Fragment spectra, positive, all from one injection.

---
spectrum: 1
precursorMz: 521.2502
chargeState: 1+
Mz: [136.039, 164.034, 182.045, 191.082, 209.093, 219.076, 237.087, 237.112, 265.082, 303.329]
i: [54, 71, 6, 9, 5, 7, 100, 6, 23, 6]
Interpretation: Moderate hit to Antimycin A3, CCCCC1C(=O)OC(C)C(NC(=O)c2cccc(NC=O)c2O)C(=O)OC(C)C1OC(=O)CC(C)C; C26H36N2O9 as [M+H]+. The formula is firmer than the structure. Compound class: Benzenoids > Benzene and substituted derivatives. Elutes at 613 s.
Peaks:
  136.039 = C7H6NO2+
  164.034 = C8H6NO3+
  182.045 = C8H8NO4+
  191.082 = C10H11N2O2+
  209.093 = C10H13N2O3+
  219.076 = C11H11N2O3+
  237.087 = C11H13N2O4+
  265.082 = C12H13N2O5+

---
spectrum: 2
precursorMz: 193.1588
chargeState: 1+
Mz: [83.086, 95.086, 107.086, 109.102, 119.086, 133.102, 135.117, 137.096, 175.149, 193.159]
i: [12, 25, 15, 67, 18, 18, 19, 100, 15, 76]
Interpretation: Likely formula C13H20O ([M+H]+, ion C13H21O+). Estimated probability 0.79. Elutes at 601 s.
Structure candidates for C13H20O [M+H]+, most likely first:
  beta-ionone, CC(=O)C=CC1=C(C)CCCC1(C)C, p=29%
  2-methyl-3-(2,6,6-trimethylcyclohex-2-en-1-yl)prop-2-enal, CC(C=O)=CC1C(C)=CCCC1(C)C, p=4%
  3a,6-dimethyl-6a-propan-2-yl-3,4-dihydro-1H-pentalen-2-one, CC1=CCC2(C)CC(=O)CC12C(C)C, p=4%
  CC(C)=C1CCC2(C)CC(=O)CC12C, p=3%
  none of these, p=60%
Peaks:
  83.086 = C6H11+
  95.086 = C7H11+ (loss of C6H10O)
  107.086 = C8H11+ (loss of C5H10O)
  109.102 = C8H13+ (loss of C5H8O)
  119.086 = C9H11+ (loss of C4H10O)
  133.102 = C10H13+ (loss of C3H8O)
  135.117 = C10H15+ (loss of C3H6O)
  137.096 = C9H13O+ (loss of C4H8)
  175.149 = C13H19+ (loss of H2O)
  193.159 = C13H21O+ (precursor)

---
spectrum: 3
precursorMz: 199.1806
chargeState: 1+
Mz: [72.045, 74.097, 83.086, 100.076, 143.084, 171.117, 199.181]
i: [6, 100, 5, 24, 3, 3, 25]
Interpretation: Likely formula C11H22N2O ([M+H]+, ion C11H23N2O+). Class: Organic carbonic acids and derivatives. Estimated probability 0.96. Elutes at 607 s.
Structure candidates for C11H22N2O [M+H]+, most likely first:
  3-cyclohexyl-1,1-diethylurea, CCN(CC)C(=O)NC1CCCCC1, p=20%
  none of these, p=80%
Peaks:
  72.045 = C3H6NO+
  74.097 = C4H12N+
  83.086 = C6H11+
  100.076 = C5H10NO+ (loss of C6H13N)
  199.181 = C11H23N2O+ (precursor)

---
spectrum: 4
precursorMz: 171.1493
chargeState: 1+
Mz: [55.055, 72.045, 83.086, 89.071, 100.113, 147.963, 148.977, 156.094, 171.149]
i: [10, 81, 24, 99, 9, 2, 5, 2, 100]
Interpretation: Likely formula C9H18N2O ([M+H]+, ion C9H19N2O+). Estimated probability 0.90. Elutes at 595 s.
Structure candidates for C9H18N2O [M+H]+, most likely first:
  3-Cyclohexyl-1,1-dimethylurea, CN(C)C(=O)NC1CCCCC1, p=14%
  none of these, p=86%
Peaks:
  55.055 = C4H7+
  72.045 = C3H6NO+ (loss of C6H13N)
  83.086 = C6H11+ (loss of C3H8N2O)
  89.071 = C3H9N2O+ (loss of C6H10)
  100.113 = C6H14N+ (loss of C3H5NO)
  171.149 = C9H19N2O+ (precursor)

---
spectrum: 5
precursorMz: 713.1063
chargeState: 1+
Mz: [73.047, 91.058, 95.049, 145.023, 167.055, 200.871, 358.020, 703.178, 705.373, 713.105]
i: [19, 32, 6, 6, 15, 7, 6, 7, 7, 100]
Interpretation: No annotation. Elutes at 613 s.

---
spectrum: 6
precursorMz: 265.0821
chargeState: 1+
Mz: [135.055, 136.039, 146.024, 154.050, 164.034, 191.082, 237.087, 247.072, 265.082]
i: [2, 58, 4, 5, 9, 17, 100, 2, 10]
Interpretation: The ion is C12H13N2O5+. May be an in-source fragment. Estimated probability 0.99. Elutes at 609 s.
Peaks:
  136.039 = C7H6NO2+
  154.050 = C7H8NO3+
  164.034 = C8H6NO3+
  191.082 = C10H11N2O2+ (loss of C2H2O3)
  237.087 = C11H13N2O4+ (loss of CO)
  265.082 = C12H13N2O5+ (precursor)

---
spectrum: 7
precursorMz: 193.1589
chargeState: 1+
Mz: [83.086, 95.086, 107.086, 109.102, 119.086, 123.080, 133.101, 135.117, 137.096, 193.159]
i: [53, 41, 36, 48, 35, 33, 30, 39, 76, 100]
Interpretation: Likely formula C13H20O ([M+H]+, ion C13H21O+). Estimated probability 0.80. Elutes at 593 s.
Structure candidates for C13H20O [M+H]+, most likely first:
  beta-ionone, CC(=O)C=CC1=C(C)CCCC1(C)C, p=29%
  2-methyl-3-(2,6,6-trimethylcyclohex-2-en-1-yl)prop-2-enal, CC(C=O)=CC1C(C)=CCCC1(C)C, p=4%
  3a,6-dimethyl-6a-propan-2-yl-3,4-dihydro-1H-pentalen-2-one, CC1=CCC2(C)CC(=O)CC12C(C)C, p=4%
  CC(C)=C1CCC2(C)CC(=O)CC12C, p=3%
  none of these, p=60%
Peaks:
  83.086 = C6H11+
  95.086 = C7H11+ (loss of C6H10O)
  107.086 = C8H11+ (loss of C5H10O)
  109.102 = C8H13+ (loss of C5H8O)
  119.086 = C9H11+ (loss of C4H10O)
  123.080 = C8H11O+ (loss of C5H10)
  133.101 = C10H13+ (loss of C3H8O)
  135.117 = C10H15+ (loss of C3H6O)
  137.096 = C9H13O+ (loss of C4H8)
  193.159 = C13H21O+ (precursor)

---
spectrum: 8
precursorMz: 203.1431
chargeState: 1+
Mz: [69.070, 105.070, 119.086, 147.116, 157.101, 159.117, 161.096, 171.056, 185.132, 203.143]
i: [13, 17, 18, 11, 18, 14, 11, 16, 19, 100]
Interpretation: The ion is C14H19O+. Estimated probability 1.00. Elutes at 598 s.
Peaks:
  69.070 = C5H9+
  105.070 = C8H9+ (loss of C6H10O)
  119.086 = C9H11+ (loss of C5H8O)
  147.116 = C11H15+ (loss of C3H4O)
  157.101 = C12H13+ (loss of C2H6O)
  159.117 = C12H15+ (loss of C2H4O)
  161.096 = C11H13O+ (loss of C3H6)
  185.132 = C14H17+ (loss of H2O)
  203.143 = C14H19O+ (precursor)

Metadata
Instrument: Q Exactive HF
Study design: A mixture of natural product standards was analysed with three acquisition modes: data-dependent MS/MS, data-independent (SWATH) and all-ion fragmentation. The design compares acquisition methods with triplicate injections.
Preparation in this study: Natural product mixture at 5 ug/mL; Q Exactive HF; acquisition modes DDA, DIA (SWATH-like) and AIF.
Dose: 5 ug/mL
Method: data-dependent acquisition (DDA), Q Exactive HF
Run type: standard
Material: mixture of natural product standards
Project: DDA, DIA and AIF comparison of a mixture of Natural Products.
Tags: DDA MS/MS, DIA, AIF, Natural Products
Accession: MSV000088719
